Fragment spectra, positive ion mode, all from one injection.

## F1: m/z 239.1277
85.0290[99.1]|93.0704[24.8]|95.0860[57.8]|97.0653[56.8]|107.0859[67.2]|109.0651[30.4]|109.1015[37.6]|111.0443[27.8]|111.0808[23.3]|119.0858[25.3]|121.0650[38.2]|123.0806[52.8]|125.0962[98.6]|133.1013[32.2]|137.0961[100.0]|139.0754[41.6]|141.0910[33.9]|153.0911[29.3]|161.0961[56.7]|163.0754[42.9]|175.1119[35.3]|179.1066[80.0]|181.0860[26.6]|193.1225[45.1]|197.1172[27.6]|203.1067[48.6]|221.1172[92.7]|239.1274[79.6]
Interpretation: Ion C13H19O4+, likely [M+H]+ of C13H18O4; structure open. Retention 6.0 min.
Assigned peaks: 85.0290: C4H5O2+; 93.0704: C7H9+; 95.0860: C7H11+; 97.0653: C6H9O+; 107.0859: C8H11+; 109.0651: C7H9O+; 109.1015: C8H13+; 111.0443: C6H7O2+; 111.0808: C7H11O+; 119.0858: C9H11+; 121.0650: C8H9O+; 123.0806: C8H11O+; 125.0962: C8H13O+; 133.1013: C10H13+; 137.0961: C9H13O+; 139.0754: C8H11O2+; 141.0910: C8H13O2+ loss of C5H6O2; 153.0911: C9H13O2+ loss of C4H6O2; 161.0961: C11H13O+ loss of C2H6O3; 163.0754: C10H11O2+ loss of C3H8O2; 175.1119: C12H15O+ loss of CH2O2 + H2O; 179.1066: C11H15O2+ loss of C2H4O2; 181.0860: C10H13O3+ loss of C3H6O; 193.1225: C12H17O2+ loss of CH2O2; 197.1172: C11H17O3+ loss of C2H2O; 203.1067: C13H15O2+ loss of 2 H2O; 221.1172: C13H17O3+ loss of H2O; 239.1274: precursor

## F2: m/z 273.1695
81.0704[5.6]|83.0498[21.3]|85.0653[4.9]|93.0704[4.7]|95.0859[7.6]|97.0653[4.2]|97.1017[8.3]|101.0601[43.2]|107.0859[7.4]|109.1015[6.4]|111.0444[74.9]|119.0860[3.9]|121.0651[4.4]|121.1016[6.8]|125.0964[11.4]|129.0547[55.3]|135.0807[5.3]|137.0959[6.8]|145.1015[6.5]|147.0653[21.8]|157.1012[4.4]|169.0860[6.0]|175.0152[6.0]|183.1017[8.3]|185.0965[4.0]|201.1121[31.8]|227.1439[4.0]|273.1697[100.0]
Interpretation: The ion is C14H25O5+. Retention 6.0 min.
Assigned peaks: 81.0704: C6H9+; 83.0498: C5H7O+; 85.0653: C5H9O+; 93.0704: C7H9+; 95.0859: C7H11+; 97.0653: C6H9O+; 97.1017: C7H13+; 101.0601: C5H9O2+; 107.0859: C8H11+; 109.1015: C8H13+; 111.0444: C6H7O2+; 119.0860: C9H11+; 121.0651: C8H9O+; 121.1016: C9H13+; 125.0964: C8H13O+; 129.0547: C6H9O3+; 135.0807: C9H11O+; 137.0959: C9H13O+; 145.1015: C11H13+; 147.0653: C6H11O4+; 157.1012: C12H13+; 169.0860: C9H13O3+; 183.1017: C10H15O3+ loss of C4H10O2; 185.0965: C13H13O+ loss of CH12O4; 201.1121: C10H17O4+ loss of C4H8O; 273.1697: precursor

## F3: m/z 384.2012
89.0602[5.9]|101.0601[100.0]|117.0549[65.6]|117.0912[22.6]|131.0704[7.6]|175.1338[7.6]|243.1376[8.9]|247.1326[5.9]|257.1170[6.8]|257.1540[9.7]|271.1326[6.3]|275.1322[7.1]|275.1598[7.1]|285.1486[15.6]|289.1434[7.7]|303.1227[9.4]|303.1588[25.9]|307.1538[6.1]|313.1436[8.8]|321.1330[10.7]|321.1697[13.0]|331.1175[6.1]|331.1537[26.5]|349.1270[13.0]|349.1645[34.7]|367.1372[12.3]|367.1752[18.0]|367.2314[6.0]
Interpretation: Ion C19H30NO7+, likely [M+NH4]+ of C19H26O7; structure open. Retention 5.9 min.
Assigned peaks: 89.0602: C4H9O2+; 101.0601: C5H9O2+; 117.0549: C5H9O3+; 117.0912: C6H13O2+; 131.0704: C6H11O3+; 175.1338: C9H19O3+; 243.1376: C16H19O2+; 247.1326: C15H19O3+; 257.1170: C16H17O3+; 257.1540: C17H21O2+; 271.1326: C17H19O3+; 285.1486: C18H21O3+ loss of CH9NO4; 289.1434: C17H21O4+ loss of C2H9NO3; 303.1227: C17H19O5+ loss of C2H11NO2; 303.1588: C18H23O4+ loss of CH7NO3; 307.1538: C17H23O5+ loss of C2H7NO2; 313.1436: C19H21O4+ loss of H9NO3; 321.1330: C17H21O6+ loss of C2H9NO; 321.1697: C18H25O5+ loss of CH5NO2; 331.1537: C19H23O5+ loss of 2 H2O + NH3; 349.1645: C19H25O6+ loss of H2O + NH3; 367.1752: C19H27O7+ loss of NH3

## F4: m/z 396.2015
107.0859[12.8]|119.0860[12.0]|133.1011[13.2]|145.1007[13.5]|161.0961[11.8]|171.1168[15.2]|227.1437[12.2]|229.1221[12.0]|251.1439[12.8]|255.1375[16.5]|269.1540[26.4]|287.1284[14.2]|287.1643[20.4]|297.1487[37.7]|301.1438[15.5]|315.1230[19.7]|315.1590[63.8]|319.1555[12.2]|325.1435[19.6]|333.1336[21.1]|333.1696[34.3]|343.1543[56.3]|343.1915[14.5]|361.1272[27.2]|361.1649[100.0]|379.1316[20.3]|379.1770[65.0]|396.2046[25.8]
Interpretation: Ion C20H30NO7+, likely [M+NH4]+ of C20H26O7; structure open. Retention 6.0 min.
Assigned peaks: 107.0859: C8H11+; 119.0860: C9H11+; 133.1011: C10H13+; 145.1007: C11H13+; 161.0961: C11H13O+; 171.1168: C13H15+; 227.1437: C16H19O+; 229.1221: C15H17O2+; 251.1439: C18H19O+; 255.1375: C17H19O2+; 269.1540: C18H21O2+; 287.1284: C17H19O4+; 287.1643: C18H23O3+; 297.1487: C19H21O3+ loss of CH9NO4; 301.1438: C18H21O4+ loss of C2H9NO3; 315.1230: C18H19O5+ loss of C2H11NO2; 315.1590: C19H23O4+ loss of CH7NO3; 319.1555: C18H23O5+ loss of C2H7NO2; 325.1435: C20H21O4+ loss of H9NO3; 333.1336: C18H21O6+ loss of C2H9NO; 333.1696: C19H25O5+ loss of CH5NO2; 343.1543: C20H23O5+ loss of 2 H2O + NH3; 361.1649: C20H25O6+ loss of H2O + NH3; 379.1770: C20H27O7+ loss of NH3; 396.2046: precursor

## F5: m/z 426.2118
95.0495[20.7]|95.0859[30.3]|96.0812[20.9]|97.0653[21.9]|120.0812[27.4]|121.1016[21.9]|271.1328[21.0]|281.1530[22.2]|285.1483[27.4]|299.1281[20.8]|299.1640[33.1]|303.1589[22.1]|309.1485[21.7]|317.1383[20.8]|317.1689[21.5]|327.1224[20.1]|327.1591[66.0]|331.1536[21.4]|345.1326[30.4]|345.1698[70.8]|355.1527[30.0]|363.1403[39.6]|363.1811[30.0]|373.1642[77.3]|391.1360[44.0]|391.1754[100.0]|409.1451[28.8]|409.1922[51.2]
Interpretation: The ion is C21H32NO8+. Retention 5.9 min.
Assigned peaks: 95.0495: C6H7O+; 95.0859: C7H11+; 97.0653: C6H9O+; 121.1016: C9H13+; 285.1483: C18H21O3+; 299.1281: C18H19O4+; 299.1640: C19H23O3+; 303.1589: C18H23O4+; 309.1485: C20H21O3+; 317.1383: C18H21O5+; 327.1224: C19H19O5+ loss of C2H13NO3; 327.1591: C20H23O4+ loss of CH9NO4; 331.1536: C19H23O5+ loss of C2H9NO3; 345.1326: C19H21O6+ loss of C2H11NO2; 345.1698: C20H25O5+ loss of CH7NO3; 363.1811: C20H27O6+ loss of CH5NO2; 373.1642: C21H25O6+ loss of 2 H2O + NH3; 391.1754: C21H27O7+ loss of H2O + NH3

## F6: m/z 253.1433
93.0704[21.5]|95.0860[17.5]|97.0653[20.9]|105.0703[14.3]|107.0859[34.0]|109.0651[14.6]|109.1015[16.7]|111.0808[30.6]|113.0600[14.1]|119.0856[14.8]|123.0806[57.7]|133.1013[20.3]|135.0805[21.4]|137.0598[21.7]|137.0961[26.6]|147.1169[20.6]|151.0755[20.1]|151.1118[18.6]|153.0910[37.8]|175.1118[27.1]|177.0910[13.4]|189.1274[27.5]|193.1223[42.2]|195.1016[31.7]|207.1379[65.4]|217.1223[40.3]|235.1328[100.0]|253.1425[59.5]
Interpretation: Ion C14H21O4+, likely [M+H]+ of C14H20O4; structure open. Retention 6.0 min.
Assigned peaks: 93.0704: C7H9+; 95.0860: C7H11+; 97.0653: C6H9O+; 105.0703: C8H9+; 107.0859: C8H11+; 109.0651: C7H9O+; 109.1015: C8H13+; 111.0808: C7H11O+; 113.0600: C6H9O2+; 119.0856: C9H11+; 123.0806: C8H11O+; 133.1013: C10H13+; 135.0805: C9H11O+; 137.0598: C8H9O2+; 137.0961: C9H13O+; 147.1169: C11H15+; 151.0755: C9H11O2+; 151.1118: C10H15O+; 153.0910: C9H13O2+; 175.1118: C12H15O+ loss of C2H6O3; 177.0910: C11H13O2+ loss of C3H8O2; 189.1274: C13H17O+ loss of CH2O2 + H2O; 193.1223: C12H17O2+ loss of C2H4O2; 195.1016: C11H15O3+ loss of C3H6O; 207.1379: C13H19O2+ loss of CH2O2; 217.1223: C14H17O2+ loss of 2 H2O; 235.1328: C14H19O3+ loss of H2O; 253.1425: precursor

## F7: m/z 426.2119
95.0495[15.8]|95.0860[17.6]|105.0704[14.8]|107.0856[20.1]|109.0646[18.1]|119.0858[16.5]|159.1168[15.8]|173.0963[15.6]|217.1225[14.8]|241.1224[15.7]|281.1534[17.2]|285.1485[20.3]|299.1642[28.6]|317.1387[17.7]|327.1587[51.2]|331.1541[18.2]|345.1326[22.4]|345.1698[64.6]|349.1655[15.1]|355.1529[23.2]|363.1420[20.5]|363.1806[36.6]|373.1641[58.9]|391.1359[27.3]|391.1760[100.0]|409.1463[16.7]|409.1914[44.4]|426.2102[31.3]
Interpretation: Ion C21H32NO8+, likely [M+NH4]+ of C21H28O8; structure open. Retention 6.1 min.
Assigned peaks: 95.0495: C6H7O+; 95.0860: C7H11+; 105.0704: C8H9+; 107.0856: C8H11+; 109.0646: C7H9O+; 119.0858: C9H11+; 159.1168: C12H15+; 173.0963: C12H13O+; 217.1225: C14H17O2+; 281.1534: C19H21O2+; 285.1485: C18H21O3+; 299.1642: C19H23O3+; 317.1387: C18H21O5+; 327.1587: C20H23O4+ loss of CH9NO4; 331.1541: C19H23O5+ loss of C2H9NO3; 345.1326: C19H21O6+ loss of C2H11NO2; 345.1698: C20H25O5+ loss of CH7NO3; 349.1655: C19H25O6+ loss of C2H7NO2; 363.1806: C20H27O6+ loss of CH5NO2; 373.1641: C21H25O6+ loss of 2 H2O + NH3; 391.1760: C21H27O7+ loss of H2O + NH3; 426.2102: precursor

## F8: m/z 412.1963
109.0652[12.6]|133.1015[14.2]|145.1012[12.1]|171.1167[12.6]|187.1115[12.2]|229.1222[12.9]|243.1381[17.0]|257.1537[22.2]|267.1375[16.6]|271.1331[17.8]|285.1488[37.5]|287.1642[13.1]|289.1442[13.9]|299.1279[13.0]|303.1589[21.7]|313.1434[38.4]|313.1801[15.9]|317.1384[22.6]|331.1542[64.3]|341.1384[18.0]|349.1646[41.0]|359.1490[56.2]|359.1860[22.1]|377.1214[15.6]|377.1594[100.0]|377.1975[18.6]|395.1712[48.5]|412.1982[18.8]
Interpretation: Ion C20H30NO8+, likely [M+NH4]+ of C20H26O8; structure open. Retention 5.9 min.
Assigned peaks: 109.0652: C7H9O+; 133.1015: C10H13+; 145.1012: C11H13+; 171.1167: C13H15+; 187.1115: C13H15O+; 229.1222: C15H17O2+; 243.1381: C16H19O2+; 257.1537: C17H21O2+; 267.1375: C18H19O2+; 271.1331: C17H19O3+; 285.1488: C18H21O3+; 287.1642: C18H23O3+; 289.1442: C17H21O4+; 299.1279: C18H19O4+; 303.1589: C18H23O4+; 313.1434: C19H21O4+ loss of CH9NO4; 317.1384: C18H21O5+ loss of C2H9NO3; 331.1542: C19H23O5+ loss of CH7NO3; 341.1384: C20H21O5+ loss of H9NO3; 349.1646: C19H25O6+ loss of CH5NO2; 359.1490: C20H23O6+ loss of 2 H2O + NH3; 377.1594: C20H25O7+ loss of H2O + NH3; 395.1712: C20H27O8+ loss of NH3; 412.1982: precursor

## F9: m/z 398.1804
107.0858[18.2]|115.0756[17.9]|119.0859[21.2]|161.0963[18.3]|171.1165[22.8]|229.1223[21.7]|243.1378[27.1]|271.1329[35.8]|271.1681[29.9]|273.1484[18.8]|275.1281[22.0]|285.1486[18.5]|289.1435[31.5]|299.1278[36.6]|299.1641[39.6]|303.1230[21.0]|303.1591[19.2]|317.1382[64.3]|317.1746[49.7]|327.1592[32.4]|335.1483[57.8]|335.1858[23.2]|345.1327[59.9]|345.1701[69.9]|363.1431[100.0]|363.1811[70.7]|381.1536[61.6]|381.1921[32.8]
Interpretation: Ion C19H28NO8+, likely [M+NH4]+ of C19H24O8; structure open. Retention 5.9 min.
Assigned peaks: 107.0858: C8H11+; 115.0756: C6H11O2+; 119.0859: C9H11+; 161.0963: C11H13O+; 171.1165: C13H15+; 229.1223: C15H17O2+; 243.1378: C16H19O2+; 271.1329: C17H19O3+; 273.1484: C17H21O3+; 275.1281: C16H19O4+; 285.1486: C18H21O3+; 289.1435: C17H21O4+; 299.1278: C18H19O4+ loss of CH9NO4; 303.1230: C17H19O5+ loss of C2H9NO3; 303.1591: C18H23O4+ loss of CH5NO4; 317.1382: C18H21O5+ loss of CH7NO3; 335.1483: C18H23O6+ loss of CH5NO2; 345.1327: C19H21O6+ loss of 2 H2O + NH3; 363.1431: C19H23O7+ loss of H2O + NH3

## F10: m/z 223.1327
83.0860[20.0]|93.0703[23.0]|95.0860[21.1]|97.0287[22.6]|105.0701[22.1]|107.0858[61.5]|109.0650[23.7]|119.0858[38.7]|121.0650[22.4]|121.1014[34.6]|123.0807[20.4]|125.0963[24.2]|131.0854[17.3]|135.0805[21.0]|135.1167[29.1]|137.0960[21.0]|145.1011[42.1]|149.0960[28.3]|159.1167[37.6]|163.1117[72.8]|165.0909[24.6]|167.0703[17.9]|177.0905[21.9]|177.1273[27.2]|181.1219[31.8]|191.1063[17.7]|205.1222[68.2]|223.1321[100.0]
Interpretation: Level 3: related to the [M+H-H2O]+ ion of 2-(6-hydroxy-6-methyloctyl)-2H-furan-5-one, CCC(C)(O)CCCCCC1C=CC(=O)O1, with +O -H2 (+13.9793 Da). That gives C13H19O3+. The formula is firmer than the structure. Retention 5.7 min.
Assigned peaks: 83.0860: C6H11+; 93.0703: C7H9+; 95.0860: C7H11+; 97.0287: C5H5O2+; 105.0701: C8H9+; 107.0858: C8H11+; 109.0650: C7H9O+; 119.0858: C9H11+; 121.0650: C8H9O+; 121.1014: C9H13+; 123.0807: C8H11O+; 125.0963: C8H13O+ loss of C5H6O2; 131.0854: C10H11+ loss of C3H8O3; 135.0805: C9H11O+ loss of C4H8O2; 135.1167: C10H15+ loss of C3H4O3; 137.0960: C9H13O+ loss of C4H6O2; 145.1011: C11H13+ loss of C2H6O3; 149.0960: C10H13O+ loss of C3H6O2; 163.1117: C11H15O+ loss of C2H4O2; 167.0703: C9H11O3+ loss of C4H8; 177.1273: C12H17O+ loss of CH2O2; 205.1222: C13H17O2+ loss of H2O; 223.1321: precursor

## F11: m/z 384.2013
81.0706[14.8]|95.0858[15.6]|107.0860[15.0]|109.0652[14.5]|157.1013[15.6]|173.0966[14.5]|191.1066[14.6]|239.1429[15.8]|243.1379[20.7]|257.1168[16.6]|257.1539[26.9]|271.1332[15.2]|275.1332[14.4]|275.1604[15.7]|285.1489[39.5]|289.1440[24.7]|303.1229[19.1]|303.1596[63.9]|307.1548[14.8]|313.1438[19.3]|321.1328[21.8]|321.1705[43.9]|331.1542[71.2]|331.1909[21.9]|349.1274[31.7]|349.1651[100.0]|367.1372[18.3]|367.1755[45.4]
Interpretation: Ion C19H30NO7+, likely [M+NH4]+ of C19H26O7; structure open. Retention 6.0 min.
Assigned peaks: 81.0706: C6H9+; 95.0858: C7H11+; 107.0860: C8H11+; 109.0652: C7H9O+; 157.1013: C12H13+; 173.0966: C12H13O+; 191.1066: C12H15O2+; 239.1429: C17H19O+; 243.1379: C16H19O2+; 257.1168: C16H17O3+; 257.1539: C17H21O2+; 271.1332: C17H19O3+; 285.1489: C18H21O3+ loss of CH9NO4; 289.1440: C17H21O4+ loss of C2H9NO3; 303.1229: C17H19O5+ loss of C2H11NO2; 303.1596: C18H23O4+ loss of CH7NO3; 307.1548: C17H23O5+ loss of C2H7NO2; 313.1438: C19H21O4+ loss of H9NO3; 321.1328: C17H21O6+ loss of C2H9NO; 321.1705: C18H25O5+ loss of CH5NO2; 331.1542: C19H23O5+ loss of 2 H2O + NH3; 349.1651: C19H25O6+ loss of H2O + NH3; 367.1755: C19H27O7+ loss of NH3

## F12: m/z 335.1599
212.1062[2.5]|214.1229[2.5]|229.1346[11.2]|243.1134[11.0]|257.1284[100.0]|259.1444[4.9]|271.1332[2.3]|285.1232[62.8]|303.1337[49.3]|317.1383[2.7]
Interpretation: Ion C17H23N2O5+, likely [M+H]+ of C17H22N2O5; structure open. Retention 5.9 min.
Assigned peaks: 229.1346: C14H17N2O+; 243.1134: C14H15N2O2+ loss of C3H8O3; 257.1284: C15H17N2O2+ loss of C2H6O3; 259.1444: C15H19N2O2+ loss of C2H4O3; 285.1232: C16H17N2O3+ loss of CH6O2; 303.1337: C16H19N2O4+ loss of CH4O

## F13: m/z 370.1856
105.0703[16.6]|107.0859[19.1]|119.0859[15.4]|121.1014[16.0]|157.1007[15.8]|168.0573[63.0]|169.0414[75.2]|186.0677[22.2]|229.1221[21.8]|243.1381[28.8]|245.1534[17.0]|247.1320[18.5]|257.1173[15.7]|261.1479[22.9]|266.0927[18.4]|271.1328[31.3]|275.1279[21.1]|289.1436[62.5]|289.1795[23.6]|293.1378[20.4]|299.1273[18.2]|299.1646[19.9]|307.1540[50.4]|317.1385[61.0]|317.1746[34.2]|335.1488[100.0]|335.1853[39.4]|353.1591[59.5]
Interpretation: Ion C18H28NO7+, likely [M+NH4]+ of C18H24O7; structure open. Retention 6.0 min.
Assigned peaks: 105.0703: C8H9+; 107.0859: C8H11+; 119.0859: C9H11+; 121.1014: C9H13+; 157.1007: C12H13+; 168.0573: C12H8O+•; 186.0677: C12H10O2+•; 229.1221: C15H17O2+; 243.1381: C16H19O2+; 245.1534: C16H21O2+; 257.1173: C16H17O3+; 271.1328: C17H19O3+ loss of CH9NO4; 275.1279: C16H19O4+ loss of C2H9NO3; 289.1436: C17H21O4+ loss of CH7NO3; 293.1378: C16H21O5+ loss of C2H7NO2; 299.1273: C18H19O4+ loss of H9NO3; 307.1540: C17H23O5+ loss of CH5NO2; 317.1385: C18H21O5+ loss of 2 H2O + NH3; 335.1488: C18H23O6+ loss of H2O + NH3; 353.1591: C18H25O7+ loss of NH3

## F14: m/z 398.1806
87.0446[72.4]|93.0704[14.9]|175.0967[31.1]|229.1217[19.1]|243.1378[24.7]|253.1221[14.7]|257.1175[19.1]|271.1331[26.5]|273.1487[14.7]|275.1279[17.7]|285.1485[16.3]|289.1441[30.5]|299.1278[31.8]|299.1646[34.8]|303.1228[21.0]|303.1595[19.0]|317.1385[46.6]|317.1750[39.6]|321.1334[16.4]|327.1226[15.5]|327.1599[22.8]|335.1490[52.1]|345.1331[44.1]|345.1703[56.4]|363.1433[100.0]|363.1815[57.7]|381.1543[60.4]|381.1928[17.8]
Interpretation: Ion C19H28NO8+, likely [M+NH4]+ of C19H24O8; structure open. Retention 5.8 min.
Assigned peaks: 87.0446: C4H7O2+; 93.0704: C7H9+; 175.0967: C8H15O4+; 229.1217: C15H17O2+; 243.1378: C16H19O2+; 253.1221: C17H17O2+; 257.1175: C16H17O3+; 271.1331: C17H19O3+; 273.1487: C17H21O3+; 275.1279: C16H19O4+; 285.1485: C18H21O3+; 289.1441: C17H21O4+; 299.1278: C18H19O4+ loss of CH9NO4; 303.1228: C17H19O5+ loss of C2H9NO3; 303.1595: C18H23O4+ loss of CH5NO4; 317.1385: C18H21O5+ loss of CH7NO3; 321.1334: C17H21O6+ loss of C2H7NO2; 327.1226: C19H19O5+ loss of H9NO3; 335.1490: C18H23O6+ loss of CH5NO2; 345.1331: C19H21O6+ loss of 2 H2O + NH3; 363.1433: C19H23O7+ loss of H2O + NH3; 381.1543: C19H25O8+ loss of NH3

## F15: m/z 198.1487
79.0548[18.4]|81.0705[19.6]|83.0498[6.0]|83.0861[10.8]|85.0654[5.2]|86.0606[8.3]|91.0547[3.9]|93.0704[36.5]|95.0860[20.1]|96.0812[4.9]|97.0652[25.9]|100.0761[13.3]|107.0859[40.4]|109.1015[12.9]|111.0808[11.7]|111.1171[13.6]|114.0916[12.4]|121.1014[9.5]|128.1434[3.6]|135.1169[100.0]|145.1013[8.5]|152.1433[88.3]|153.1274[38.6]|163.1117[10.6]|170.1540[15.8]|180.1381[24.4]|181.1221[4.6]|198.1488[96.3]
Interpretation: The ion is C11H20NO2+. Retention 5.8 min.
Assigned peaks: 79.0548: C6H7+; 81.0705: C6H9+; 83.0498: C5H7O+; 83.0861: C6H11+; 85.0654: C5H9O+; 86.0606: C4H8NO+; 93.0704: C7H9+; 95.0860: C7H11+; 96.0812: C6H10N+; 97.0652: C6H9O+; 100.0761: C5H10NO+ loss of C6H10O; 107.0859: C8H11+ loss of C3H9NO2; 109.1015: C8H13+ loss of C3H7NO2; 111.0808: C7H11O+ loss of C4H9NO; 111.1171: C8H15+ loss of C3H5NO2; 114.0916: C6H12NO+ loss of C5H8O; 121.1014: C9H13+ loss of C2H7NO2; 135.1169: C10H15+ loss of CH5NO2; 145.1013: C11H13+ loss of 2 H2O + NH3; 152.1433: C10H18N+ loss of CH2O2; 153.1274: C10H17O+ loss of CH3NO; 163.1117: C11H15O+ loss of H2O + NH3; 170.1540: C10H20NO+ loss of CO; 180.1381: C11H18NO+ loss of H2O; 181.1221: C11H17O2+ loss of NH3; 198.1488: precursor

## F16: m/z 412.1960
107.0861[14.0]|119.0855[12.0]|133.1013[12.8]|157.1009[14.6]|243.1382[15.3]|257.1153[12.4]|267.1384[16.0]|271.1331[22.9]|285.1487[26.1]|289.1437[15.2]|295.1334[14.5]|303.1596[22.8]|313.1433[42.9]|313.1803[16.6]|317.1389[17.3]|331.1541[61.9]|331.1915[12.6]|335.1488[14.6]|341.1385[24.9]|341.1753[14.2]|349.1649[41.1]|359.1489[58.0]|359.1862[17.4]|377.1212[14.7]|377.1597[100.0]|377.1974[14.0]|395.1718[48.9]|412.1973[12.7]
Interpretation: Ion C20H30NO8+, likely [M+NH4]+ of C20H26O8; structure open. Retention 5.8 min.
Assigned peaks: 107.0861: C8H11+; 119.0855: C9H11+; 133.1013: C10H13+; 157.1009: C12H13+; 243.1382: C16H19O2+; 267.1384: C18H19O2+; 271.1331: C17H19O3+; 285.1487: C18H21O3+; 289.1437: C17H21O4+; 295.1334: C19H19O3+; 303.1596: C18H23O4+; 313.1433: C19H21O4+ loss of CH9NO4; 317.1389: C18H21O5+ loss of C2H9NO3; 331.1541: C19H23O5+ loss of CH7NO3; 335.1488: C18H23O6+ loss of C2H7NO2; 341.1385: C20H21O5+ loss of H9NO3; 349.1649: C19H25O6+ loss of CH5NO2; 359.1489: C20H23O6+ loss of 2 H2O + NH3; 377.1597: C20H25O7+ loss of H2O + NH3; 395.1718: C20H27O8+ loss of NH3; 412.1973: precursor

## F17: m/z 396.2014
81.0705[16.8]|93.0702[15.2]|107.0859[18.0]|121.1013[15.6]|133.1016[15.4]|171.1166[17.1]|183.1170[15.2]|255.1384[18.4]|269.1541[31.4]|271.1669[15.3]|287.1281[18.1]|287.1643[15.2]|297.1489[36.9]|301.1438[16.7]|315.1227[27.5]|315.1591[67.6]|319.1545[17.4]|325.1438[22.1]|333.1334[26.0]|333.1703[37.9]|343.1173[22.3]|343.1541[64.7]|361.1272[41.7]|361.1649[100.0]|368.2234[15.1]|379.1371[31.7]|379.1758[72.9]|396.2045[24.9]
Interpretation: Ion C20H30NO7+, likely [M+NH4]+ of C20H26O7; structure open. Retention 5.8 min.
Assigned peaks: 81.0705: C6H9+; 93.0702: C7H9+; 107.0859: C8H11+; 121.1013: C9H13+; 133.1016: C10H13+; 171.1166: C13H15+; 183.1170: C14H15+; 255.1384: C17H19O2+; 269.1541: C18H21O2+; 287.1281: C17H19O4+; 287.1643: C18H23O3+; 297.1489: C19H21O3+ loss of CH9NO4; 301.1438: C18H21O4+ loss of C2H9NO3; 315.1227: C18H19O5+ loss of C2H11NO2; 315.1591: C19H23O4+ loss of CH7NO3; 319.1545: C18H23O5+ loss of C2H7NO2; 325.1438: C20H21O4+ loss of H9NO3; 333.1334: C18H21O6+ loss of C2H9NO; 333.1703: C19H25O5+ loss of CH5NO2; 343.1541: C20H23O5+ loss of 2 H2O + NH3; 361.1649: C20H25O6+ loss of H2O + NH3; 379.1758: C20H27O7+ loss of NH3; 396.2045: precursor

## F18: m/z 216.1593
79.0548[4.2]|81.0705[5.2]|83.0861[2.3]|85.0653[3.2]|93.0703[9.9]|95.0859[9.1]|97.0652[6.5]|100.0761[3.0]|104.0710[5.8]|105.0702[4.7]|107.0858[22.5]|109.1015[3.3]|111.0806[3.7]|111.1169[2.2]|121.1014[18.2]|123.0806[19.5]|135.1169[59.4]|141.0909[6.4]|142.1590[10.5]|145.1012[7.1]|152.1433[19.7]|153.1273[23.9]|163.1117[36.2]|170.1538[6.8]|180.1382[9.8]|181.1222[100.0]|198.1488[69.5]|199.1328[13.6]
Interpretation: Ion C11H22NO3+, likely [M+H]+ of C11H21NO3; structure open. Retention 5.8 min.
Possible structures for C11H21NO3 [M+H]+ (probability): 11-amino-11-oxoundecanoic acid, NC(=O)CCCCCCCCCC(=O)O (in silico), p=0.19; 11-amino-2-oxoundecanoic acid, NCCCCCCCCCC(=O)C(=O)O, p=0.03; something else, p=0.78
Assigned peaks: 79.0548: C6H7+; 81.0705: C6H9+; 93.0703: C7H9+; 95.0859: C7H11+; 97.0652: C6H9O+; 104.0710: C4H10NO2+; 105.0702: C8H9+; 107.0858: C8H11+; 121.1014: C9H13+ loss of C2H9NO3; 123.0806: C8H11O+ loss of C3H11NO2; 135.1169: C10H15+ loss of CH7NO3; 141.0909: C8H13O2+ loss of C3H9NO; 142.1590: C9H20N+ loss of C2H2O3; 145.1012: C11H13+ loss of H9NO3; 152.1433: C10H18N+ loss of CH2O2 + H2O; 153.1273: C10H17O+ loss of CH5NO2; 163.1117: C11H15O+ loss of 2 H2O + NH3; 170.1538: C10H20NO+ loss of CH2O2; 180.1382: C11H18NO+ loss of 2 H2O; 181.1222: C11H17O2+ loss of H2O + NH3; 198.1488: C11H20NO2+ loss of H2O; 199.1328: C11H19O3+ loss of NH3

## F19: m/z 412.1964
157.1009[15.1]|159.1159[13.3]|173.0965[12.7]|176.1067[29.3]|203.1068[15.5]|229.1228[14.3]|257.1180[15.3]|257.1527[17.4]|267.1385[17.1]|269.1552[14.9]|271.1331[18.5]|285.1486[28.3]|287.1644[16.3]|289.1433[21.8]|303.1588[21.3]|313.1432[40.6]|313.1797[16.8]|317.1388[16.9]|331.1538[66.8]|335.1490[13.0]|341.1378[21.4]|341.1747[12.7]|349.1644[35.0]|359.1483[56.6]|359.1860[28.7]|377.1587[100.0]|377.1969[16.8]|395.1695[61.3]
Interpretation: The ion is C20H30NO8+. Retention 6.0 min.
Assigned peaks: 157.1009: C12H13+; 173.0965: C12H13O+; 176.1067: C11H14NO+; 203.1068: C13H15O2+; 229.1228: C15H17O2+; 267.1385: C18H19O2+; 271.1331: C17H19O3+; 285.1486: C18H21O3+; 287.1644: C18H23O3+; 289.1433: C17H21O4+; 303.1588: C18H23O4+; 313.1432: C19H21O4+ loss of CH9NO4; 317.1388: C18H21O5+ loss of C2H9NO3; 331.1538: C19H23O5+ loss of CH7NO3; 335.1490: C18H23O6+ loss of C2H7NO2; 341.1378: C20H21O5+ loss of H9NO3; 349.1644: C19H25O6+ loss of CH5NO2; 359.1483: C20H23O6+ loss of 2 H2O + NH3; 377.1587: C20H25O7+ loss of H2O + NH3; 395.1695: C20H27O8+ loss of NH3

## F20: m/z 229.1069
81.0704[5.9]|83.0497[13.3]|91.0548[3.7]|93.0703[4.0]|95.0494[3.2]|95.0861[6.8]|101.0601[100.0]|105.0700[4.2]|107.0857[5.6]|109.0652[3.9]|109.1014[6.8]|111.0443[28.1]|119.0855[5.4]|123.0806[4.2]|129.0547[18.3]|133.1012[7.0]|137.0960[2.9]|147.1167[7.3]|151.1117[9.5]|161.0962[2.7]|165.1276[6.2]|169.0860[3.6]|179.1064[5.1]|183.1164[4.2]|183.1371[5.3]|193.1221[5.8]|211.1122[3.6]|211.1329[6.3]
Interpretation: The ion is C11H17O5+. Retention 5.8 min.
Assigned peaks: 81.0704: C6H9+; 83.0497: C5H7O+; 93.0703: C7H9+; 95.0861: C7H11+; 101.0601: C5H9O2+; 105.0700: C8H9+; 107.0857: C8H11+; 109.1014: C8H13+; 111.0443: C6H7O2+; 119.0855: C9H11+; 123.0806: C8H11O+; 129.0547: C6H9O3+; 133.1012: C10H13+ loss of CH4O5; 151.1117: C10H15O+ loss of CH2O4

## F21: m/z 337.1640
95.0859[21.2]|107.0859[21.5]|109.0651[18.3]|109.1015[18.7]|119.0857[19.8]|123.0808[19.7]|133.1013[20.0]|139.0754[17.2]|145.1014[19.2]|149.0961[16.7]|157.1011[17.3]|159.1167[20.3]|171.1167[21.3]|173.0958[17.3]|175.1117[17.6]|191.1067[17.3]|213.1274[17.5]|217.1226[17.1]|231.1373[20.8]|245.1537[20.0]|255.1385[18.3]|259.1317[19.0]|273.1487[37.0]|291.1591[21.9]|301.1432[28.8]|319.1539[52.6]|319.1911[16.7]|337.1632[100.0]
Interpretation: The ion is C18H25O6+. Retention 6.0 min.
Assigned peaks: 95.0859: C7H11+; 107.0859: C8H11+; 109.0651: C7H9O+; 109.1015: C8H13+; 119.0857: C9H11+; 123.0808: C8H11O+; 133.1013: C10H13+; 139.0754: C8H11O2+; 145.1014: C11H13+; 149.0961: C10H13O+; 157.1011: C12H13+; 159.1167: C12H15+; 171.1167: C13H15+; 173.0958: C12H13O+; 175.1117: C12H15O+; 191.1067: C12H15O2+; 213.1274: C15H17O+; 217.1226: C14H17O2+; 245.1537: C16H21O2+ loss of C2H4O4; 255.1385: C17H19O2+ loss of CH6O4; 273.1487: C17H21O3+ loss of CH2O2 + H2O; 291.1591: C17H23O4+ loss of CH2O2; 301.1432: C18H21O4+ loss of 2 H2O; 319.1539: C18H23O5+ loss of H2O; 337.1632: precursor

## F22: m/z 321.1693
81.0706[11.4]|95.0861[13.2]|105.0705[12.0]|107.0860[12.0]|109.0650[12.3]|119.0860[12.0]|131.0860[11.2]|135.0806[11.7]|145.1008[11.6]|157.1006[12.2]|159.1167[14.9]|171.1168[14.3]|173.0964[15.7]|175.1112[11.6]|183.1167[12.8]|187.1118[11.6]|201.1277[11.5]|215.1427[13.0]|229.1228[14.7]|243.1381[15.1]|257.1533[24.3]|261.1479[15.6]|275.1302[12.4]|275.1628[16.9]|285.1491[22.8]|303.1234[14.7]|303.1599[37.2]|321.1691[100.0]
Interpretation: The ion is C18H25O5+. Retention 6.1 min.
Assigned peaks: 81.0706: C6H9+; 95.0861: C7H11+; 105.0705: C8H9+; 107.0860: C8H11+; 109.0650: C7H9O+; 119.0860: C9H11+; 131.0860: C10H11+; 135.0806: C9H11O+; 145.1008: C11H13+; 157.1006: C12H13+; 159.1167: C12H15+; 171.1168: C13H15+; 173.0964: C12H13O+; 175.1112: C12H15O+; 183.1167: C14H15+; 187.1118: C13H15O+; 201.1277: C14H17O+; 215.1427: C15H19O+; 229.1228: C15H17O2+ loss of C3H8O3; 243.1381: C16H19O2+ loss of C2H6O3; 257.1533: C17H21O2+ loss of CH2O2 + H2O; 261.1479: C16H21O3+ loss of C2H4O2; 285.1491: C18H21O3+ loss of 2 H2O; 303.1599: C18H23O4+ loss of H2O; 321.1691: precursor

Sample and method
Source given for the study: environmental samples
Mass spectrometer: Q Exactive
This injection: depth (m): 14; method: C18 reverse phase, Q Exactive; extract: solid phase extraction (PPL), methanol elution; setting: nearshore; material: seawater dissolved organic matter
Title: DOM samples from Aruba 2019
Accession: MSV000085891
